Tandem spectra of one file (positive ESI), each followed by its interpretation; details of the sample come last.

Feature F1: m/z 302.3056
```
302.3055 100 (precursor)
284.2950 5 (C18H38NO+ (H2O lost))
256.8874 1
240.2331 2 (C15H30NO+ (C3H10O lost))
212.2382 2 (C14H30N+ (C4H10O2 lost))
198.1737 1
185.1171 1
169.0863 1
167.1069 1
127.0755 1
123.0809 2
107.0702 5
106.0863 5 (C4H12NO2+)
102.0914 2 (C5H12NO+)
95.0856 2 (C7H11+)
91.0542 4
90.9767 18
89.0598 5
88.0758 6 (C4H10NO+)
85.1013 12 (C6H13+)
81.0700 2 (C6H9+)
80.9480 2
71.0859 17 (C5H11+)
70.0654 3 (C4H8N+)
69.0702 2 (C5H9+)
59.0496 4 (C3H7O+)
58.0655 1 (C3H8N+)
57.0704 20 (C4H9+)
```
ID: Ion formula C18H40NO2+; adduct and structure open. Retention time: 411 s.

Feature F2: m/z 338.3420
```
338.3419 100 (precursor)
321.3155 40 (C22H41O+ (NH3 lost))
303.3047 33 (C22H39+ (H2O + NH3 lost))
163.1481 19 (C12H19+)
149.1327 31 (C11H17+)
135.1171 38 (C10H15+)
128.1071 14 (C7H14NO+)
125.0963 16 (C8H13O+)
123.1170 24
121.1014 32
114.0916 23 (C6H12NO+)
111.1170 39 (C8H15+)
111.0807 25 (C7H11O+)
109.1014 49 (C8H13+)
107.0857 22 (C8H11+)
100.0758 21 (C5H10NO+)
97.1013 82 (C7H13+)
97.0650 18 (C6H9O+)
95.0856 65 (C7H11+)
93.0700 17 (C7H9+)
85.1013 24 (C6H13+)
83.0857 90 (C6H11+)
81.0701 55 (C6H9+)
71.0858 38 (C5H11+)
69.0702 82 (C5H9+)
67.0546 19 (C5H7+)
57.0704 62 (C4H9+)
55.0547 29 (C4H7+)
```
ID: Ion formula C22H44NO+; adduct and structure open. Likely class: Fatty Acyls. Retention time: 420 s.

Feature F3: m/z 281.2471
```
281.2479 33 (precursor)
240.2690 4
239.2374 5 (C16H31O+ (C2H2O lost))
239.1185 6
238.2533 4
238.1105 5
225.1021 13
223.2058 3
205.1953 9 (C15H25+ (C3H8O2 lost))
135.1174 7 (C10H15+)
123.1170 4
121.1016 6
113.0600 5 (C6H9O2+)
111.1171 5 (C8H15+)
109.1014 9 (C8H13+)
97.1013 14 (C7H13+)
95.0857 12 (C7H11+)
90.9768 12
86.0321 4
85.0286 100 (C4H5O2+)
83.0857 14 (C6H11+)
81.0701 10 (C6H9+)
71.0860 7 (C5H11+)
69.0702 13 (C5H9+)
67.0547 4
60.0449 4
57.0704 9 (C4H9+)
55.0548 5 (C4H7+)
```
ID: Ion formula C18H33O2+; adduct and structure open. Retention time: 420 s.
Chance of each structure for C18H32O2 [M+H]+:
- CCCCCCCCCCCCC1CC(=O)C=C(C)O1 (in silico): 0.13
- 5,5-dihexylcyclohexane-1,3-dione, CCCCCCC1(CCCCCC)CC(=O)CC(=O)C1: 0.07
- something else: 0.80

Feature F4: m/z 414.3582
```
298.2746 6 (C18H36NO2+)
270.2430 22 (C16H32NO2+)
227.2012 3
215.1838 14
214.1805 100 (C12H24NO2+)
171.1381 5 (C10H19O2+)
158.9639 3
135.0807 5 (C9H11O+)
123.1171 5
121.1015 3
119.0858 55 (C9H11+)
111.1169 3
109.1014 11 (C8H13+)
107.0856 5 (C8H11+)
106.0865 5
97.1014 8 (C7H13+)
97.0649 3
95.0856 11 (C7H11+)
90.9767 14
88.0758 10
83.0857 10 (C6H11+)
81.0700 10 (C6H9+)
80.9481 4
71.0858 3
69.0703 8 (C5H9+)
64.9778 3
57.0704 6 (C4H9+)
55.0548 3
```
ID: Ion formula C24H48NO4+; adduct and structure open. Retention time: 415 s.

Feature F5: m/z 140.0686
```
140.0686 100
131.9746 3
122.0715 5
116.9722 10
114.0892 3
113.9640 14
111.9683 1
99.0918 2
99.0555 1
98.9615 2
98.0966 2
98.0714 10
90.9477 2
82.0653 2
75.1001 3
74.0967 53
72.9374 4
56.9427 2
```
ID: No annotation. Retention time: 419 s.

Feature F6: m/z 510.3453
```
510.3492 6 (precursor)
381.3306 5
327.2019 5
284.2664 21
283.2633 100 (C18H35O2+)
283.1749 9 (C12H27O7+)
217.9567 6
197.0793 3
194.9411 3
193.0500 12 (C10H9O4+)
177.1120 7
150.0267 3
149.0236 48 (C8H5O3+)
133.0861 31
123.1171 4
109.1015 6 (C8H13+)
97.1013 6 (C7H13+)
95.0856 11 (C7H11+)
90.9768 5
89.0598 43
87.0443 3
85.1013 13 (C6H13+)
83.0857 5 (C6H11+)
71.0859 17 (C5H11+)
69.0702 4
69.0452 4
59.0496 4
57.0704 21 (C4H9+)
```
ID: C28H48NO7+; most likely C28H44O7 as [M+NH4]+. No structure assigned. Retention time: 416 s.

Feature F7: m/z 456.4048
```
421.3678 12 (C27H49O3+ (H2O + NH3 lost))
165.1639 12 (C12H21+)
163.1480 8 (C12H19+)
151.1483 39 (C11H19+)
149.1326 10 (C11H17+)
137.1328 24 (C10H17+)
135.1170 9 (C10H15+)
133.1013 7 (C10H13+)
127.1120 9 (C8H15O+)
125.1331 8 (C9H17+)
125.0963 9 (C8H13O+)
123.1170 42
121.1013 12
111.1170 18 (C8H15+)
110.1047 9
109.1014 100 (C8H13+)
97.1013 25 (C7H13+)
95.0855 48 (C7H11+)
90.9767 18
85.1013 7 (C6H13+)
85.0649 7 (C5H9O+)
83.0857 27 (C6H11+)
81.0700 28 (C6H9+)
71.0858 14 (C5H11+)
69.0702 35 (C5H9+)
67.0545 8 (C5H7+)
57.0704 23 (C4H9+)
55.0547 11 (C4H7+)
```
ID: C27H54NO4+; most likely C27H50O4 as [M+NH4]+. No structure assigned. Retention time: 407 s.

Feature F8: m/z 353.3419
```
308.8997 31
191.1800 16 (C14H23+)
163.1482 14 (C12H19+)
151.1484 19 (C11H19+)
149.1328 19 (C11H17+)
137.1328 42 (C10H17+)
135.1172 13 (C10H15+)
125.1329 14 (C9H17+)
123.1171 60
121.1015 22
111.1170 51 (C8H15+)
109.1014 100 (C8H13+)
107.0858 20 (C8H11+)
97.1013 72 (C7H13+)
95.0856 71 (C7H11+)
95.0160 18
93.0700 15 (C7H9+)
91.8917 13
90.9767 37
89.0599 16
85.1012 13 (C6H13+)
83.0857 50 (C6H11+)
81.0701 53 (C6H9+)
80.9481 18
71.0859 27 (C5H11+)
69.0703 79 (C5H9+)
57.0703 34 (C4H9+)
55.0548 14 (C4H7+)
```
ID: C23H45O2+; most likely C23H44O2 as [M+H]+. No structure assigned. Retention time: 422 s.

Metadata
Instrument: Q Exactive
Run type: blank
Dataset: U19 T1000 Serum Untargeted Metabolomics
MassIVE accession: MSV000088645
